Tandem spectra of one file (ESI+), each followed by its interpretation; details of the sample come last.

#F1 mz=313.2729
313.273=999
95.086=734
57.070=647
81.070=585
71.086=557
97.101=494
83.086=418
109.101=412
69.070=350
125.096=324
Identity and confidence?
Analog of FA 18:1; mass difference +30.0106, +CH2O. Formula C19H36O3, [M+H]+. The formula is firmer than the structure. Elutes at 309 s.
Peak assignments: 57.070 C4H9+ | 69.070 C5H9+ | 71.086 C5H11+ | 81.070 C6H9+ | 83.086 C6H11+ | 95.086 C7H11+ | 97.101 C7H13+ | 109.101 C8H13+ | 313.273 C19H37O3+ (precursor)

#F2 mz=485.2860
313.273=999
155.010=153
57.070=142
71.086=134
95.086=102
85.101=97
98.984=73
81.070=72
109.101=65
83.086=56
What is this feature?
[M+H]+ of C22H45O9P. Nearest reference: LPG 16:0; the fit is partial. Branching and the place of the chain on the backbone are not determined. Compound class: lysophosphatidylglycerol. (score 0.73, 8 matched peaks). Elutes at 309 s.
Peak assignments: 109.101 C8H13+ | 155.010 C3H8O5P+ | 313.273 C19H37O3+

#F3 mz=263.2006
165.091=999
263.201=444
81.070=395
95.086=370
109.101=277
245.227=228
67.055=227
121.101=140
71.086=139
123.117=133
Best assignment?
Ion formula C17H27O2+; adduct and structure open. Estimated probability 1.00. Elutes at 310 s.
Peak assignments: 67.055 C5H7+ | 71.086 C5H11+ | 81.070 C6H9+ | 95.086 C7H11+ | 109.101 C8H13+ | 123.117 C9H15+ | 165.091 C10H13O2+ | 263.201 C17H27O2+ (precursor)

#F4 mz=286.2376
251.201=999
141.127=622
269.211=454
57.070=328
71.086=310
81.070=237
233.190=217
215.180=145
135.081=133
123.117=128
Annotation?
Ion C16H32NO3+, likely [M+NH4]+ of C16H28O3; structure open. Estimated probability 0.99. Elutes at 311 s.
Peak assignments: 57.070 C4H9+ | 71.086 C5H11+ | 81.070 C6H9+ | 123.117 C9H15+ | 135.081 C9H11O+ | 141.127 C9H17O+ | 215.180 C16H23+ | 233.190 C16H25O+ | 251.201 C16H27O2+ | 269.211 C16H29O3+

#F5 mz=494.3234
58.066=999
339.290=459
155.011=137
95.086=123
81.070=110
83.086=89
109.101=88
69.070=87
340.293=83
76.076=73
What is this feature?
Ion C24H49NO7P+, likely [M+H]+ of C24H48NO7P; structure open. Class: Glycerophospholipids. Estimated probability 0.90. Elutes at 312 s.
Peak assignments: 58.066 C3H8N+ | 69.070 C5H9+ | 76.076 C3H10NO+ | 81.070 C6H9+ | 83.086 C6H11+ | 95.086 C7H11+ | 109.101 C8H13+ | 155.011 C3H8O5P+ | 339.290 C21H39O3+
Structure candidates for C24H48NO7P [M+H]+, most likely first: CCCCCCCCC=CCCCCCCCC(=O)OCC(O)COP(=O)(O)OCCNC (in silico) 12% | other 88%

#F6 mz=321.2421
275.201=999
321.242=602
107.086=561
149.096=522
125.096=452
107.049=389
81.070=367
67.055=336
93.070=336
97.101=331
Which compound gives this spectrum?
Ion formula C20H33O3+; adduct and structure open. Estimated probability 1.00. Elutes at 313 s.
Peak assignments: 67.055 C5H7+ | 81.070 C6H9+ | 93.070 C7H9+ | 97.101 C7H13+ | 107.049 C7H7O+ | 107.086 C8H11+ | 149.096 C10H13O+ | 275.201 C18H27O2+ | 321.242 C20H33O3+ (precursor)

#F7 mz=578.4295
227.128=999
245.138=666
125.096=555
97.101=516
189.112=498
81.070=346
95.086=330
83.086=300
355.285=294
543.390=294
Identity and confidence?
Ion C30H60NO9+, likely [M+NH4]+ of C30H56O9; structure open. Class: Fatty Acyls. Estimated probability 1.00. Elutes at 313 s.
Peak assignments: 81.070 C6H9+ | 83.086 C6H11+ | 95.086 C7H11+ | 97.101 C7H13+ | 189.112 C9H17O4+ | 227.128 C12H19O4+ | 245.138 C12H21O5+ | 355.285 C21H39O4+ | 543.390 C30H55O8+

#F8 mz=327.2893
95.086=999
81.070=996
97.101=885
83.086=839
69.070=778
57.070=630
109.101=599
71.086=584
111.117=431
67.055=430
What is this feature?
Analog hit: FA 18:1 | [M+H]+ | delta +44.0262 | +C2H4O. Ion C20H39O3+, neutral C20H38O3. The scaffold is a hypothesis. Elutes at 313 s.
Peak assignments: 57.070 C4H9+ | 67.055 C5H7+ | 69.070 C5H9+ | 71.086 C5H11+ | 81.070 C6H9+ | 83.086 C6H11+ | 95.086 C7H11+ | 97.101 C7H13+ | 109.101 C8H13+ | 111.117 C8H15+

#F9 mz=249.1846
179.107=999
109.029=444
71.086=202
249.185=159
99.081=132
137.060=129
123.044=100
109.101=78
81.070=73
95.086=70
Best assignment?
Ion formula C16H25O2+; adduct and structure open. Estimated probability 0.99. Elutes at 314 s.
Peak assignments: 71.086 C5H11+ | 81.070 C6H9+ | 95.086 C7H11+ | 99.081 C6H11O+ | 109.029 C6H5O2+ | 109.101 C8H13+ | 123.044 C7H7O2+ | 137.060 C8H9O2+ | 179.107 C11H15O2+ | 249.185 C16H25O2+ (precursor)

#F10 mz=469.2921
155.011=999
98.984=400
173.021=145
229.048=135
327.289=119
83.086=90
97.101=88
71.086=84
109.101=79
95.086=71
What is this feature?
[M+H]+ of LPG O-16:1, C22H45O8P. Estimated probability 0.91. Elutes at 315 s.
Peak assignments: 71.086 C5H11+ | 83.086 C6H11+ | 95.086 C7H11+ | 97.101 C7H13+ | 98.984 H4O4P+ | 109.101 C8H13+ | 155.011 C3H8O5P+ | 173.021 C3H10O6P+ | 229.048 C6H14O7P+ | 327.289 C20H39O3+

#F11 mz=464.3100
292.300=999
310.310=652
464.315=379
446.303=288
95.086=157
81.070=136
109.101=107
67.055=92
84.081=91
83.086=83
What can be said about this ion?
Ion C23H47NO6P+, likely [M+H]+ of C23H46NO6P; structure open. Class: Glycerophospholipids. Estimated probability 0.96. Elutes at 315 s.
Peak assignments: 67.055 C5H7+ | 81.070 C6H9+ | 83.086 C6H11+ | 84.081 C5H10N+ | 95.086 C7H11+ | 109.101 C8H13+ | 292.300 C20H38N+ | 310.310 C20H40NO+ | 446.303 C23H45NO5P+ | 464.315 C23H47NO6P+ (precursor)
Structure candidates for C23H46NO6P [M+H]+, most likely first: CCCCCC=CCC=CCCCCCCCCNCCOP(=O)(O)OCC(O)CO (in silico) 13% | other 87%

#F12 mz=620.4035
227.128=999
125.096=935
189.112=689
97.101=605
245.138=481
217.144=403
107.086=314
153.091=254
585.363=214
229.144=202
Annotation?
Ion C31H58NO11+, likely [M+NH4]+ of C31H54O11; structure open. Estimated probability 0.95. Elutes at 316 s.
Peak assignments: 97.101 C7H13+ | 107.086 C8H11+ | 153.091 C9H13O2+ | 189.112 C9H17O4+ | 217.144 C11H21O4+ | 227.128 C12H19O4+ | 229.144 C12H21O4+ | 245.138 C12H21O5+ | 585.363 C31H53O10+

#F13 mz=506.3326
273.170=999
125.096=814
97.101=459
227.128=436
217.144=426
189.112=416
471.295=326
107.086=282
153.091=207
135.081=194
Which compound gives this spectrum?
Ion C25H48NO9+, likely [M+NH4]+ of C25H44O9; structure open. Class: Glycerolipids. Estimated probability 0.98. Elutes at 317 s.
Peak assignments: 97.101 C7H13+ | 107.086 C8H11+ | 135.081 C9H11O+ | 153.091 C9H13O2+ | 189.112 C9H17O4+ | 217.144 C11H21O4+ | 227.128 C12H19O4+ | 273.170 C14H25O5+ | 471.295 C25H43O8+

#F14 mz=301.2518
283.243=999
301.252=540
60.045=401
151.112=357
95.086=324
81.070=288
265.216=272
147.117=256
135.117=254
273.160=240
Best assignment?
Ion formula C21H33O+; adduct and structure open. Class: Steroids and steroid derivatives. Estimated probability 1.00. Elutes at 319 s.
Peak assignments: 81.070 C6H9+ | 95.086 C7H11+ | 147.117 C11H15+ | 151.112 C10H15O+ | 283.243 C21H31+ | 301.252 C21H33O+ (precursor)

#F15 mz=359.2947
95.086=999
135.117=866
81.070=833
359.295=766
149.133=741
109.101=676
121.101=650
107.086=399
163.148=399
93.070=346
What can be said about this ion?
Ion formula C24H39O2+; adduct and structure open. Class: Steroids and steroid derivatives. Estimated probability 1.00. Elutes at 319 s.
Peak assignments: 81.070 C6H9+ | 93.070 C7H9+ | 95.086 C7H11+ | 107.086 C8H11+ | 109.101 C8H13+ | 149.133 C11H17+ | 163.148 C12H19+ | 359.295 C24H39O2+ (precursor)

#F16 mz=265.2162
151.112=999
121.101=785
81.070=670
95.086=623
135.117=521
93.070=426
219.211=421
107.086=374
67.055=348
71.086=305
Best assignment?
Ion formula C17H29O2+; adduct and structure open. Estimated probability 0.99. Elutes at 320 s.
Peak assignments: 67.055 C5H7+ | 71.086 C5H11+ | 81.070 C6H9+ | 93.070 C7H9+ | 95.086 C7H11+ | 107.086 C8H11+ | 151.112 C10H15O+ | 219.211 C16H27+

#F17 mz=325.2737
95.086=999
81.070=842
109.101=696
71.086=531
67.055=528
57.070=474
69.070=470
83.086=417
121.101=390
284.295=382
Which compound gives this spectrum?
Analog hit: FA 18:1 | [M+H]+ | delta +42.0106 | +C2H2O. Ion C20H37O3+, neutral C20H36O3. The formula is firmer than the structure. Elutes at 321 s.
Peak assignments: 57.070 C4H9+ | 67.055 C5H7+ | 69.070 C5H9+ | 71.086 C5H11+ | 81.070 C6H9+ | 83.086 C6H11+ | 95.086 C7H11+ | 109.101 C8H13+

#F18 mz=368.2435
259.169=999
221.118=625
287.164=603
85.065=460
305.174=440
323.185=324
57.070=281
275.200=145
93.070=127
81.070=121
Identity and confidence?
Ion C20H34NO5+, likely [M+NH4]+ of C20H30O5; structure open. Estimated probability 0.87. Elutes at 322 s.
Peak assignments: 57.070 C4H9+ | 81.070 C6H9+ | 85.065 C5H9O+ | 93.070 C7H9+ | 221.118 C13H17O3+ | 259.169 C17H23O2+ | 275.200 C18H27O2+ | 287.164 C18H23O3+ | 305.174 C18H25O4+ | 323.185 C18H27O5+

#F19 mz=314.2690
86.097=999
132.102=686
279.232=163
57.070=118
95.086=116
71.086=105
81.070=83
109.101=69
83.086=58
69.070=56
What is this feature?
Ion formula C18H36NO3+; adduct and structure open. Estimated probability 1.00. Elutes at 322 s.
Peak assignments: 57.070 C4H9+ | 69.070 C5H9+ | 71.086 C5H11+ | 81.070 C6H9+ | 83.086 C6H11+ | 95.086 C7H11+ | 109.101 C8H13+ | 279.232 C18H31O2+

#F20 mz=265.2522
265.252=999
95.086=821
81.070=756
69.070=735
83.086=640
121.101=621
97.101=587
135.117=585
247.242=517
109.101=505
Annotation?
Ion formula C18H33O+; adduct and structure open. Class: Fatty Acyls. Estimated probability 1.00. Elutes at 323 s.
Peak assignments: 69.070 C5H9+ | 81.070 C6H9+ | 83.086 C6H11+ | 95.086 C7H11+ | 97.101 C7H13+ | 109.101 C8H13+ | 247.242 C18H31+ | 265.252 C18H33O+ (precursor)

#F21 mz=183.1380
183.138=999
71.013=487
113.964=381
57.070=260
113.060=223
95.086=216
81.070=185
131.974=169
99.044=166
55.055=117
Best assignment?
Ion C11H19O2+, likely [M+H]+ of C11H18O2; structure open. Estimated probability 0.95. Elutes at 323 s.
Peak assignments: 55.055 C4H7+ | 57.070 C4H9+ | 71.013 C3H3O2+ | 81.070 C6H9+ | 95.086 C7H11+ | 99.044 C5H7O2+ | 113.060 C6H9O2+ | 183.138 C11H19O2+ (precursor)

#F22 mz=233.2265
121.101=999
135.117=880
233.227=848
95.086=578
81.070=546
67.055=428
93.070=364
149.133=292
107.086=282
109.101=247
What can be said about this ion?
Ion formula C17H29+; adduct and structure open. Estimated probability 1.00. Elutes at 325 s.
Peak assignments: 67.055 C5H7+ | 81.070 C6H9+ | 93.070 C7H9+ | 95.086 C7H11+ | 107.086 C8H11+ | 109.101 C8H13+ | 149.133 C11H17+ | 233.227 C17H29+ (precursor)

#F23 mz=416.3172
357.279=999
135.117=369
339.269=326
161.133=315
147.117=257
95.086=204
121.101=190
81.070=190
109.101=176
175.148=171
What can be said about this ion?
Ion formula C26H42NO3+; adduct and structure open. Class: Steroids and steroid derivatives. Estimated probability 0.96. Elutes at 326 s.
Peak assignments: 81.070 C6H9+ | 95.086 C7H11+ | 109.101 C8H13+ | 147.117 C11H15+ | 161.133 C12H17+ | 175.148 C13H19+ | 339.269 C24H35O+ | 357.279 C24H37O2+

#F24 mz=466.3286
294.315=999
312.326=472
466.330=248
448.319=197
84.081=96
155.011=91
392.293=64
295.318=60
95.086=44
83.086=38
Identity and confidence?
Ion C23H49NO6P+, likely [M+H]+ of C23H48NO6P; structure open. Class: Glycerophospholipids. Estimated probability 0.97. Elutes at 326 s.
Peak assignments: 84.081 C5H10N+ | 95.086 C7H11+ | 155.011 C3H8O5P+ | 294.315 C20H40N+ | 312.326 C20H42NO+ | 392.293 C20H43NO4P+ | 448.319 C23H47NO5P+ | 466.330 C23H49NO6P+ (precursor)

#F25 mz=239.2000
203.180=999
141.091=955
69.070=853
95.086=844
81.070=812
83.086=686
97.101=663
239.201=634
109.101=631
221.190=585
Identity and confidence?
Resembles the [M+H-H2O]+ spectrum of 16-hydroxypalmitic acid (O=C(O)CCCCCCCCCCCCCCCO, m/z 255.2319); the precursor differs by -CH4. That gives C15H27O2+. The formula is firmer than the structure. Elutes at 328 s.
Peak assignments: 69.070 C5H9+ | 81.070 C6H9+ | 83.086 C6H11+ | 95.086 C7H11+ | 97.101 C7H13+ | 109.101 C8H13+ | 141.091 C8H13O2+ | 203.180 C15H23+ | 221.190 C15H25O+ | 239.201 C15H27O2+ (precursor)

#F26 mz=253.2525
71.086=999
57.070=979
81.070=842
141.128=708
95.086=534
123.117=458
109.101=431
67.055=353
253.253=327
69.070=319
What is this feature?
Ion formula C17H33O+; adduct and structure open. Class: Fatty Acyls. Estimated probability 1.00. Elutes at 329 s.
Peak assignments: 57.070 C4H9+ | 67.055 C5H7+ | 69.070 C5H9+ | 71.086 C5H11+ | 81.070 C6H9+ | 95.086 C7H11+ | 109.101 C8H13+ | 123.117 C9H15+ | 141.128 C9H17O+ | 253.253 C17H33O+ (precursor)

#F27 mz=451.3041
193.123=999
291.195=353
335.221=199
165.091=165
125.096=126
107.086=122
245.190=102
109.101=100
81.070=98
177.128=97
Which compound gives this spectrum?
Precursor ion composition C26H43O6+; no structure assigned. Elutes at 329 s.
Peak assignments: 81.070 C6H9+ | 107.086 C8H11+ | 109.101 C8H13+ | 165.091 C10H13O2+ | 177.128 C12H17O+ | 193.123 C12H17O2+ | 245.190 C17H25O+ | 291.195 C18H27O3+ | 335.221 C20H31O4+

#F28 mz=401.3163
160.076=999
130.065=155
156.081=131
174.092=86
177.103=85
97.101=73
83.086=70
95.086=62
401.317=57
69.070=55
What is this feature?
Ion C25H41N2O2+, likely [M+H]+ of C25H40N2O2; structure open. Class: Indoles and derivatives. Estimated probability 0.96. Elutes at 330 s.
Peak assignments: 69.070 C5H9+ | 83.086 C6H11+ | 95.086 C7H11+ | 97.101 C7H13+ | 130.065 C9H8N+ | 156.081 C11H10N+ | 160.076 C10H10NO+ | 174.092 C11H12NO+ | 177.103 C10H13N2O+ | 401.317 C25H41N2O2+ (precursor)
Structure candidates for C25H40N2O2 [M+H]+, most likely first: N-[2-(5-hydroxy-1H-indol-3-yl)ethyl]pentadecanamide, CCCCCCCCCCCCCCC(=O)NCCc1c[nH]c2ccc(O)cc12 (in silico) 14% | other 86%

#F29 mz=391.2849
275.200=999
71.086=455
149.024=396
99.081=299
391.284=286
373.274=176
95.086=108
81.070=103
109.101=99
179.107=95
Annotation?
Ion formula C24H39O4+; adduct and structure open. Estimated probability 0.98. Elutes at 330 s.
Peak assignments: 71.086 C5H11+ | 81.070 C6H9+ | 95.086 C7H11+ | 99.081 C6H11O+ | 109.101 C8H13+ | 149.024 C8H5O3+ | 179.107 C11H15O2+ | 275.200 C18H27O2+ | 373.274 C24H37O3+ | 391.284 C24H39O4+ (precursor)

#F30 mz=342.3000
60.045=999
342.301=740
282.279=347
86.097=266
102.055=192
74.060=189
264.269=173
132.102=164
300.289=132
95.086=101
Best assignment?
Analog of Cer 20:0;O3; mass difference -18.0106, -H2O. Ion formula C20H40NO3+. Treat the relationship as a lead only. Elutes at 333 s.
Peak assignments: 60.045 C2H6NO+ | 74.060 C3H8NO+ | 95.086 C7H11+ | 102.055 C4H8NO2+ | 264.269 C18H34N+ | 282.279 C18H36NO+ | 300.289 C18H38NO2+ | 342.301 C20H40NO3+ (precursor)

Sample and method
Sample origin: Homo sapiens
Mass spectrometer: Q Exactive
Clinical group: healthy
Method: C18 positive ESI, Q Exactive
Extract: ethanol-water (9:1)
Material: feces
Project: Amerindians UrbanizationGradient
